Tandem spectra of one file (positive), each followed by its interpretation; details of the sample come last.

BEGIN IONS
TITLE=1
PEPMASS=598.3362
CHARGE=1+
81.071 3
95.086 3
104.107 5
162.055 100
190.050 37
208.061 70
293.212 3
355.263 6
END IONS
Unknown. RT 8.0 min.

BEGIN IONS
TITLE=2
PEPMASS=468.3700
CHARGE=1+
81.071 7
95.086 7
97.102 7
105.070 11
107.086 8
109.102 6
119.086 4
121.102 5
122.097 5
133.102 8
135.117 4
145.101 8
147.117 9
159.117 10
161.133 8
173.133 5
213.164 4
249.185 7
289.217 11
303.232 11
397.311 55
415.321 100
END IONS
[M+NH4]+, C27H46O5, CC(CCCC(C)C1CCC2C3C(O)CC4CC(O)CCC4(C)C3CC(O)C12C)C(=O)O, trihydroxycholestanoic acid [level 2]. Compound class: Lipids and lipid-like molecules / Steroids and steroid derivatives. RT 7.9 min.
Fragment ions: m/z 415.321 C27H43O3+; m/z 397.311 C27H41O2+; m/z 213.164 C16H21+; m/z 173.133 C13H17+; m/z 161.133 C12H17+; m/z 159.117 C12H15+; m/z 147.117 C11H15+; m/z 145.101 C11H13+; m/z 135.117 C10H15+; m/z 133.102 C10H13+; m/z 121.102 C9H13+; m/z 119.086 C9H11+; m/z 109.102 C8H13+; m/z 107.086 C8H11+; m/z 105.070 C8H9+; m/z 97.102 C7H13+; m/z 95.086 C7H11+; m/z 81.071 C6H9+

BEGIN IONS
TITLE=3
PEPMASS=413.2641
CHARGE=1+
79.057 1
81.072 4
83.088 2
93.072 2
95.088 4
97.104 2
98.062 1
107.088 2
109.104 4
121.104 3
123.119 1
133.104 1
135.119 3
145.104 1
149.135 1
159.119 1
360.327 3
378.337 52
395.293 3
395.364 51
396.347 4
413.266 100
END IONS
No confident match or formula. RT 8.2 min.

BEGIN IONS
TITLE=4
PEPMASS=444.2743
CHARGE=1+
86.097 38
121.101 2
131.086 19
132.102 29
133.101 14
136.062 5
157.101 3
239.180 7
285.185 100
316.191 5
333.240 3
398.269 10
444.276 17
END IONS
Ion C26H38NO5+, likely [M+H]+ of C26H37NO5; structure open. Class: Prenol lipids. RT 8.1 min.
Fragment ions: m/z 444.276 precursor; m/z 398.269 C25H36NO3+; m/z 316.191 C19H26NO3+; m/z 285.185 C19H25O2+; m/z 239.180 C18H23+; m/z 133.101 C10H13+; m/z 132.102 C6H14NO2+; m/z 131.086 C10H11+; m/z 86.097 C5H12N+
Chance of each structure for C26H37NO5 [M+H]+: 10% CCC(C)C(NC(=O)C(C)c1ccc2c(c1)CCC1C(C)(C(=O)O)CCCC21C)C(=O)O (in silico); 90% other

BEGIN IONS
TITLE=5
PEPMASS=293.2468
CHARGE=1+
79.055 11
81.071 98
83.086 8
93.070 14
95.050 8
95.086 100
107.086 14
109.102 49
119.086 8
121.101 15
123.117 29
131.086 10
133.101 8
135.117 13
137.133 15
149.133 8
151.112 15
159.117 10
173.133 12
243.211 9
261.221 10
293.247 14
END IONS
Ion C19H33O2+, likely [M+H]+ of C19H32O2; structure open. RT 8.1 min.
Fragment ions: m/z 293.247 precursor; m/z 261.221 C18H29O+; m/z 243.211 C18H27+; m/z 159.117 C12H15+; m/z 151.112 C10H15O+; m/z 149.133 C11H17+; m/z 137.133 C10H17+; m/z 135.117 C10H15+; m/z 133.101 C10H13+; m/z 131.086 C10H11+; m/z 123.117 C9H15+; m/z 121.101 C9H13+; m/z 119.086 C9H11+; m/z 109.102 C8H13+; m/z 107.086 C8H11+; m/z 95.086 C7H11+; m/z 95.050 C6H7O+; m/z 93.070 C7H9+; m/z 83.086 C6H11+; m/z 81.071 C6H9+; m/z 79.055 C6H7+

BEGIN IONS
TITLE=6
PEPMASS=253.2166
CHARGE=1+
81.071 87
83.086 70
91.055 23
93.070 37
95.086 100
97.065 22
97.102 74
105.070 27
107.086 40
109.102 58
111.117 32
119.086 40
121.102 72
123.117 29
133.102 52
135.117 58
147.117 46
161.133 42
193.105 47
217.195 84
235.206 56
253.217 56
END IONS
Composition C16H29O2+; not identified further. Class: Fatty Acyls. RT 7.9 min.
Fragment ions: m/z 253.217 precursor; m/z 235.206 C16H27O+; m/z 217.195 C16H25+; m/z 135.117 C10H15+; m/z 133.102 C10H13+; m/z 123.117 C9H15+; m/z 121.102 C9H13+; m/z 119.086 C9H11+; m/z 111.117 C8H15+; m/z 109.102 C8H13+; m/z 107.086 C8H11+; m/z 105.070 C8H9+; m/z 97.102 C7H13+; m/z 97.065 C6H9O+; m/z 95.086 C7H11+; m/z 93.070 C7H9+; m/z 91.055 C7H7+; m/z 83.086 C6H11+; m/z 81.071 C6H9+

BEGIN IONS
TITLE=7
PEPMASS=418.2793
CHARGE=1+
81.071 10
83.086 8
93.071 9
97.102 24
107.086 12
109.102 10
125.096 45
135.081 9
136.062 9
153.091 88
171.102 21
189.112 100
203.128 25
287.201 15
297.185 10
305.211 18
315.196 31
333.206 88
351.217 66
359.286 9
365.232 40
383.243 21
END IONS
Ion C21H40NO7+, likely [M+NH4]+ of C21H36O7; structure open. RT 7.9 min.
Fragment ions: m/z 383.243 C21H35O6+; m/z 365.232 C21H33O5+; m/z 351.217 C20H31O5+; m/z 333.206 C20H29O4+; m/z 315.196 C20H27O3+; m/z 305.211 C19H29O3+; m/z 287.201 C19H27O2+; m/z 203.128 C10H19O4+; m/z 189.112 C9H17O4+; m/z 171.102 C9H15O3+; m/z 153.091 C9H13O2+; m/z 135.081 C9H11O+; m/z 125.096 C8H13O+; m/z 109.102 C8H13+; m/z 107.086 C8H11+; m/z 97.102 C7H13+; m/z 93.071 C7H9+; m/z 83.086 C6H11+; m/z 81.071 C6H9+

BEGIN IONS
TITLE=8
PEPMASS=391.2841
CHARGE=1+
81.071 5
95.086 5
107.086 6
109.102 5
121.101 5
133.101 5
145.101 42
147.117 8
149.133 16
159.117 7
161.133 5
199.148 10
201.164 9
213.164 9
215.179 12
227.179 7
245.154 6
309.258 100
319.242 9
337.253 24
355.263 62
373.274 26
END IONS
Level 2: 12-Ketolithocholic acid | C24H38O4 | [M+H]+ | CC(CCC(=O)O)C1CCC2C3CCC4CC(O)CCC4(C)C3CC(=O)C12C. (Lipids and lipid-like molecules > Steroids and steroid derivatives). RT 8.1 min.
Fragment ions: m/z 373.274 C24H37O3+; m/z 355.263 C24H35O2+; m/z 337.253 C24H33O+; m/z 319.242 C24H31+; m/z 309.258 C23H33+; m/z 245.154 C16H21O2+; m/z 227.179 C17H23+; m/z 215.179 C16H23+; m/z 213.164 C16H21+; m/z 201.164 C15H21+; m/z 199.148 C15H19+; m/z 161.133 C12H17+; m/z 159.117 C12H15+; m/z 149.133 C11H17+; m/z 147.117 C11H15+; m/z 145.101 C11H13+; m/z 133.101 C10H13+; m/z 121.101 C9H13+; m/z 109.102 C8H13+; m/z 107.086 C8H11+; m/z 95.086 C7H11+; m/z 81.071 C6H9+

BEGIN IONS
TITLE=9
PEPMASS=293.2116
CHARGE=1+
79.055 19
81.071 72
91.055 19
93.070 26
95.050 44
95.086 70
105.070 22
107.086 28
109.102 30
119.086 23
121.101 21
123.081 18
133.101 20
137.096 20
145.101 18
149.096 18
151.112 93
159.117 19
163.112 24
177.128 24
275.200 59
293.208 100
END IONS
Unknown. RT 8.1 min.

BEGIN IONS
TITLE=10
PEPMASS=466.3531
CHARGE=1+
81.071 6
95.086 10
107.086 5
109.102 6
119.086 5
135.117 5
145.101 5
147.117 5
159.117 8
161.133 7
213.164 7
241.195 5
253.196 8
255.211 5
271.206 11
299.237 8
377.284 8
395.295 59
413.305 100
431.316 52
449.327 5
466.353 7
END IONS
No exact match. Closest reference: trihydroxycholestanoic acid, CC(CCCC(C)C1CCC2C3C(O)CC4CC(O)CCC4(C)C3CC(O)C12C)C(=O)O ([M+NH4]+ 468.3684), shifted by -2.0157 (-H2). Ion C27H48NO5+, neutral C27H44O5. Most simply two fewer hydrogens (one more ring or double bond), position undetermined. The scaffold is a hypothesis. RT 8.0 min.
Fragment ions: m/z 466.353 precursor; m/z 431.316 C27H43O4+; m/z 413.305 C27H41O3+; m/z 395.295 C27H39O2+; m/z 377.284 C27H37O+; m/z 255.211 C19H27+; m/z 253.196 C19H25+; m/z 241.195 C18H25+; m/z 213.164 C16H21+; m/z 161.133 C12H17+; m/z 159.117 C12H15+; m/z 147.117 C11H15+; m/z 145.101 C11H13+; m/z 135.117 C10H15+; m/z 119.086 C9H11+; m/z 109.102 C8H13+; m/z 107.086 C8H11+; m/z 95.086 C7H11+; m/z 81.071 C6H9+

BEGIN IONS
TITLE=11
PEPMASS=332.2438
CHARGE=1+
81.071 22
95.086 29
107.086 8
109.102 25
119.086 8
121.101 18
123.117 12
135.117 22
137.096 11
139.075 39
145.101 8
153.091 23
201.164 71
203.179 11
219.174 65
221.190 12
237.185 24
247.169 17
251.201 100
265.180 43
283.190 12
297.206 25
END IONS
Composition C17H34NO5+; not identified further. RT 8.0 min.
Fragment ions: m/z 297.206 C17H29O4+; m/z 283.190 C16H27O4+; m/z 265.180 C16H25O3+; m/z 251.201 C16H27O2+; m/z 247.169 C16H23O2+; m/z 237.185 C15H25O2+; m/z 221.190 C15H25O+; m/z 219.174 C15H23O+; m/z 203.179 C15H23+; m/z 201.164 C15H21+; m/z 153.091 C9H13O2+; m/z 145.101 C11H13+; m/z 139.075 C8H11O2+; m/z 137.096 C9H13O+; m/z 135.117 C10H15+; m/z 123.117 C9H15+; m/z 121.101 C9H13+; m/z 119.086 C9H11+; m/z 109.102 C8H13+; m/z 107.086 C8H11+; m/z 95.086 C7H11+; m/z 81.071 C6H9+

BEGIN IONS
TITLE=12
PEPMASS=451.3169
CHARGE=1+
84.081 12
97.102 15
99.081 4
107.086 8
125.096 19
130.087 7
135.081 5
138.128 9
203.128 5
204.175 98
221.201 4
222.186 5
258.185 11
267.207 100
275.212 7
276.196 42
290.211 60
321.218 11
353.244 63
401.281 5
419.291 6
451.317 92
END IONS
Ion C25H43N2O5+, likely [M+H]+ of C25H42N2O5; structure open. RT 8.2 min.
Fragment ions: m/z 451.317 precursor; m/z 419.291 C24H39N2O4+; m/z 401.281 C24H37N2O3+; m/z 353.244 C19H33N2O4+; m/z 321.218 C18H29N2O3+; m/z 290.211 C18H28NO2+; m/z 276.196 C17H26NO2+; m/z 275.212 C17H27N2O+; m/z 267.207 C15H27N2O2+; m/z 258.185 C17H24NO+; m/z 222.186 C14H24NO+; m/z 221.201 C14H25N2+; m/z 204.175 C14H22N+; m/z 203.128 C10H19O4+; m/z 138.128 C9H16N+; m/z 135.081 C9H11O+; m/z 130.087 C6H12NO2+; m/z 125.096 C8H13O+; m/z 107.086 C8H11+; m/z 97.102 C7H13+; m/z 84.081 C5H10N+

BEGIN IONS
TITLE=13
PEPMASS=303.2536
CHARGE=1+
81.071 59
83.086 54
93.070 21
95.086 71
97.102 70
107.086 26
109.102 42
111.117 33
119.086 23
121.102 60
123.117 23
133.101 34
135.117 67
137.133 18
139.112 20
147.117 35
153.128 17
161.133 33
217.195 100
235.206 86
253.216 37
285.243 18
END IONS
Ion C17H35O4+, likely [M+H]+ of C17H34O4; structure open. Class: Fatty Acyls. RT 7.9 min.
Fragment ions: m/z 285.243 C17H33O3+; m/z 253.216 C16H29O2+; m/z 235.206 C16H27O+; m/z 217.195 C16H25+; m/z 161.133 C12H17+; m/z 153.128 C10H17O+; m/z 147.117 C11H15+; m/z 139.112 C9H15O+; m/z 137.133 C10H17+; m/z 135.117 C10H15+; m/z 133.101 C10H13+; m/z 123.117 C9H15+; m/z 121.102 C9H13+; m/z 119.086 C9H11+; m/z 111.117 C8H15+; m/z 109.102 C8H13+; m/z 107.086 C8H11+; m/z 97.102 C7H13+; m/z 95.086 C7H11+; m/z 93.070 C7H9+; m/z 83.086 C6H11+; m/z 81.071 C6H9+
Chance of each structure for C17H34O4 [M+H]+: 28% methyl 10,16-dihydroxyhexadecanoate, COC(=O)CCCCCCCCC(O)CCCCCCO; 14% methyl 9,16-dihydroxyhexadecanoate, COC(=O)CCCCCCCC(O)CCCCCCCO; 4% methyl 7,16-dihydroxyhexadecanoate, COC(=O)CCCCCC(O)CCCCCCCCCO; 3% methyl 8,16-dihydroxyhexadecanoate, COC(=O)CCCCCCC(O)CCCCCCCCO; 51% other

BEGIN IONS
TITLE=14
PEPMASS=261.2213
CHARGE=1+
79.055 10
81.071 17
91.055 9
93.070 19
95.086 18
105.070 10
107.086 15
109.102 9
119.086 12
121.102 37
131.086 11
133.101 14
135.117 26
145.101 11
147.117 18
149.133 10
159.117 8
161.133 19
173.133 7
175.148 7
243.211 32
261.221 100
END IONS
Composition C18H29O+; not identified further. Class: Fatty Acyls. RT 7.9 min.
Fragment ions: m/z 261.221 precursor; m/z 243.211 C18H27+; m/z 175.148 C13H19+; m/z 173.133 C13H17+; m/z 161.133 C12H17+; m/z 159.117 C12H15+; m/z 149.133 C11H17+; m/z 147.117 C11H15+; m/z 145.101 C11H13+; m/z 135.117 C10H15+; m/z 133.101 C10H13+; m/z 131.086 C10H11+; m/z 121.102 C9H13+; m/z 119.086 C9H11+; m/z 109.102 C8H13+; m/z 107.086 C8H11+; m/z 105.070 C8H9+; m/z 95.086 C7H11+; m/z 93.070 C7H9+; m/z 91.055 C7H7+; m/z 81.071 C6H9+; m/z 79.055 C6H7+

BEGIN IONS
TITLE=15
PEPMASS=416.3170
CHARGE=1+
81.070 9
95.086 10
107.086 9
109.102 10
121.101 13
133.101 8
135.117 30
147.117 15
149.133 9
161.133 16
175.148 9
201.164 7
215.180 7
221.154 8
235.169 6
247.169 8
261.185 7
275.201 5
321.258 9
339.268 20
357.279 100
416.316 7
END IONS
Composition C26H42NO3+; not identified further. Class: Steroids and steroid derivatives. RT 8.0 min.
Fragment ions: m/z 416.316 precursor; m/z 357.279 C24H37O2+; m/z 339.268 C24H35O+; m/z 321.258 C24H33+; m/z 275.201 C18H27O2+; m/z 261.185 C17H25O2+; m/z 247.169 C16H23O2+; m/z 235.169 C15H23O2+; m/z 221.154 C14H21O2+; m/z 215.180 C16H23+; m/z 201.164 C15H21+; m/z 175.148 C13H19+; m/z 161.133 C12H17+; m/z 149.133 C11H17+; m/z 147.117 C11H15+; m/z 135.117 C10H15+; m/z 133.101 C10H13+; m/z 121.101 C9H13+; m/z 109.102 C8H13+; m/z 107.086 C8H11+; m/z 95.086 C7H11+; m/z 81.070 C6H9+

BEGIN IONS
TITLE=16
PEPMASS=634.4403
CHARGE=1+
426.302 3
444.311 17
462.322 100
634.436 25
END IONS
Not annotated. RT 8.0 min.

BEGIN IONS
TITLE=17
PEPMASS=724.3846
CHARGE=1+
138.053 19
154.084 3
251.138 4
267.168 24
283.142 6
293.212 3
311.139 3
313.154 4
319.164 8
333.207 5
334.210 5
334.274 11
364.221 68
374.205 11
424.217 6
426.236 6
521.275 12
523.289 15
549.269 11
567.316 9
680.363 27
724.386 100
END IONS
Unassigned. RT 8.1 min.

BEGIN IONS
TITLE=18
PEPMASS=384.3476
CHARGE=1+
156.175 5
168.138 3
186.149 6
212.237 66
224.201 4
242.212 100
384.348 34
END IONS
Composition C23H46NO3+; not identified further. RT 8.2 min.
Fragment ions: m/z 384.348 precursor; m/z 242.212 C14H28NO2+; m/z 212.237 C14H30N+; m/z 186.149 C10H20NO2+; m/z 156.175 C10H22N+
Chance of each structure for C23H45NO3 [M]+: 10% 1-carboxybutyl-[(Z)-2-hydroxyoct-2-enyl]-dipentylazanium, CCCCCC=C(O)C[N+](CCCCC)(CCCCC)C(CCC)C(=O)[O-]; 90% other

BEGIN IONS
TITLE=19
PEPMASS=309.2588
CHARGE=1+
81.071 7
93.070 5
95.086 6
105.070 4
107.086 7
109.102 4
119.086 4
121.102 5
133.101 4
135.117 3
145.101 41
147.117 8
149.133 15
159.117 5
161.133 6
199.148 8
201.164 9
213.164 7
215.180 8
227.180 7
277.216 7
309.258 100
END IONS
Composition C23H33+; not identified further. Possibly formed in the source. RT 8.1 min.
Fragment ions: m/z 309.258 precursor; m/z 227.180 C17H23+; m/z 215.180 C16H23+; m/z 213.164 C16H21+; m/z 201.164 C15H21+; m/z 199.148 C15H19+; m/z 161.133 C12H17+; m/z 159.117 C12H15+; m/z 149.133 C11H17+; m/z 147.117 C11H15+; m/z 145.101 C11H13+; m/z 135.117 C10H15+; m/z 133.101 C10H13+; m/z 121.102 C9H13+; m/z 119.086 C9H11+; m/z 109.102 C8H13+; m/z 107.086 C8H11+; m/z 105.070 C8H9+; m/z 95.086 C7H11+; m/z 93.070 C7H9+; m/z 81.071 C6H9+

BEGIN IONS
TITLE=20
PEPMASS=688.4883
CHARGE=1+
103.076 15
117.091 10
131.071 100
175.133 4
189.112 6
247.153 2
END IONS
Ion C33H70NO13+, likely [M+NH4]+ of C33H66O13; structure open. RT 8.2 min.
Fragment ions: m/z 189.112 C9H17O4+; m/z 131.071 C6H11O3+; m/z 117.091 C6H13O2+; m/z 103.076 C5H11O2+
Chance of each structure for C33H66O13 [M+NH4]+: 12% CC(O)COC(C)COC(C)COC(C)COC(C)COC(C)COC(C)COC(C)COC(C)COC(C)COC(C)C(=O)O (in silico); 6% CC(O)COC(C)COC(C)COC(C)COC(C)COC(C)COC(C)COC(C)COC(C)COC(C)COCCC(=O)O; 82% other

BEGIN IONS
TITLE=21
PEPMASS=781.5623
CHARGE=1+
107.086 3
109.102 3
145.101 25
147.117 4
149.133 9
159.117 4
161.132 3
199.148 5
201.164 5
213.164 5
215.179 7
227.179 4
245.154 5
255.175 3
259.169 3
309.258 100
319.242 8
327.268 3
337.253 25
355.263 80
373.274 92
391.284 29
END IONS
Composition C48H77O8+; not identified further. Class: Steroids and steroid derivatives. RT 8.1 min.
Fragment ions: m/z 391.284 C24H39O4+; m/z 373.274 C24H37O3+; m/z 355.263 C24H35O2+; m/z 337.253 C24H33O+; m/z 319.242 C24H31+; m/z 309.258 C23H33+; m/z 245.154 C16H21O2+; m/z 215.179 C16H23+; m/z 213.164 C16H21+; m/z 201.164 C15H21+; m/z 199.148 C15H19+; m/z 149.133 C11H17+; m/z 147.117 C11H15+; m/z 145.101 C11H13+

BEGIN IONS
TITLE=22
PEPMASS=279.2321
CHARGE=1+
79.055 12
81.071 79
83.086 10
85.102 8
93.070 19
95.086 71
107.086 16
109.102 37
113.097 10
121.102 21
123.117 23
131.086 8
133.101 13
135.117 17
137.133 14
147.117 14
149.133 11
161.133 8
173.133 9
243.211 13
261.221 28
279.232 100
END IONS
FA 18:3, C18H30O2, [M+H]+ (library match). Double-bond position and branching are not determined. RT 8.0 min.
Fragment ions: m/z 279.232 precursor; m/z 261.221 C18H29O+; m/z 243.211 C18H27+; m/z 161.133 C12H17+; m/z 149.133 C11H17+; m/z 147.117 C11H15+; m/z 137.133 C10H17+; m/z 135.117 C10H15+; m/z 133.101 C10H13+; m/z 131.086 C10H11+; m/z 123.117 C9H15+; m/z 121.102 C9H13+; m/z 109.102 C8H13+; m/z 107.086 C8H11+; m/z 95.086 C7H11+; m/z 93.070 C7H9+; m/z 83.086 C6H11+; m/z 81.071 C6H9+; m/z 79.055 C6H7+

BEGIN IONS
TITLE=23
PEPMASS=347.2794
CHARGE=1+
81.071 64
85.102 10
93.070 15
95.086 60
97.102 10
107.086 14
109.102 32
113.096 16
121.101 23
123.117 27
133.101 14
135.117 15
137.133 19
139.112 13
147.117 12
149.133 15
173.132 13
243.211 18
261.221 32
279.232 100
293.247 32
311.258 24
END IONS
Ion C19H39O5+, likely [M+H]+ of C19H38O5; structure open. Class: Fatty Acyls. RT 8.0 min.
Fragment ions: m/z 311.258 C19H35O3+; m/z 293.247 C19H33O2+; m/z 279.232 C18H31O2+; m/z 261.221 C18H29O+; m/z 243.211 C18H27+; m/z 173.132 C13H17+; m/z 149.133 C11H17+; m/z 147.117 C11H15+; m/z 139.112 C9H15O+; m/z 137.133 C10H17+; m/z 135.117 C10H15+; m/z 133.101 C10H13+; m/z 123.117 C9H15+; m/z 121.101 C9H13+; m/z 113.096 C7H13O+; m/z 109.102 C8H13+; m/z 107.086 C8H11+; m/z 97.102 C7H13+; m/z 95.086 C7H11+; m/z 93.070 C7H9+; m/z 85.102 C6H13+; m/z 81.071 C6H9+
Chance of each structure for C19H38O5 [M+H]+: 4% methyl 9,10,18-trihydroxyoctadecanoate, COC(=O)CCCCCCCC(O)C(O)CCCCCCCCO; 4% 9,18-dihydroxy-10-methoxyoctadecanoic acid, COC(CCCCCCCCO)C(O)CCCCCCCC(=O)O; 4% 10,18-dihydroxy-9-methoxyoctadecanoic acid, COC(CCCCCCCC(=O)O)C(O)CCCCCCCCO; 88% other

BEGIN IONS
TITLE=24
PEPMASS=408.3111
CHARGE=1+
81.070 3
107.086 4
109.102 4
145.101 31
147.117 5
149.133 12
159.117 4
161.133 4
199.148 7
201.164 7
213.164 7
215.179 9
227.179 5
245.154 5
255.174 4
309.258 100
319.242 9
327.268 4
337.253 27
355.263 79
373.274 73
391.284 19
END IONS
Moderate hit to 12-Ketolithocholic acid, CC(CCC(=O)O)C1CCC2C3CCC4CC(O)CCC4(C)C3CC(=O)C12C; C24H38O4 as [M+NH4]+. The formula is firmer than the structure. Class: Steroids and steroid derivatives. RT 8.1 min.
Fragment ions: m/z 391.284 C24H39O4+; m/z 373.274 C24H37O3+; m/z 355.263 C24H35O2+; m/z 337.253 C24H33O+; m/z 309.258 C23H33+; m/z 215.179 C16H23+; m/z 213.164 C16H21+; m/z 201.164 C15H21+; m/z 199.148 C15H19+; m/z 161.133 C12H17+; m/z 159.117 C12H15+; m/z 149.133 C11H17+; m/z 147.117 C11H15+; m/z 145.101 C11H13+; m/z 109.102 C8H13+; m/z 107.086 C8H11+; m/z 81.070 C6H9+

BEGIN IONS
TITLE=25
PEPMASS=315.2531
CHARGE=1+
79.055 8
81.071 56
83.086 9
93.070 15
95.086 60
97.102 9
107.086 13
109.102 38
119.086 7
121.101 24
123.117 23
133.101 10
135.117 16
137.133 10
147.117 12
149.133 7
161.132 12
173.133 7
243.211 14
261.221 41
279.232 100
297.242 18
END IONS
Composition C18H35O4+; not identified further. RT 7.9 min.
Fragment ions: m/z 297.242 C18H33O3+; m/z 279.232 C18H31O2+; m/z 261.221 C18H29O+; m/z 243.211 C18H27+; m/z 173.133 C13H17+; m/z 161.132 C12H17+; m/z 149.133 C11H17+; m/z 147.117 C11H15+; m/z 137.133 C10H17+; m/z 135.117 C10H15+; m/z 133.101 C10H13+; m/z 123.117 C9H15+; m/z 121.101 C9H13+; m/z 119.086 C9H11+; m/z 109.102 C8H13+; m/z 107.086 C8H11+; m/z 97.102 C7H13+; m/z 95.086 C7H11+; m/z 93.070 C7H9+; m/z 83.086 C6H11+; m/z 81.071 C6H9+; m/z 79.055 C6H7+

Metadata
Sample origin: Mus musculus
Acquired on: Q Exactive
Preparation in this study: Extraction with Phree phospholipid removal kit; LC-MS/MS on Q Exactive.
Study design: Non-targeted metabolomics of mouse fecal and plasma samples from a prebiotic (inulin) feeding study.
Material: feces
Treatment: inulin prebiotic
Extract: Phree phospholipid removal kit
Title: Plasma and Fecal Samples
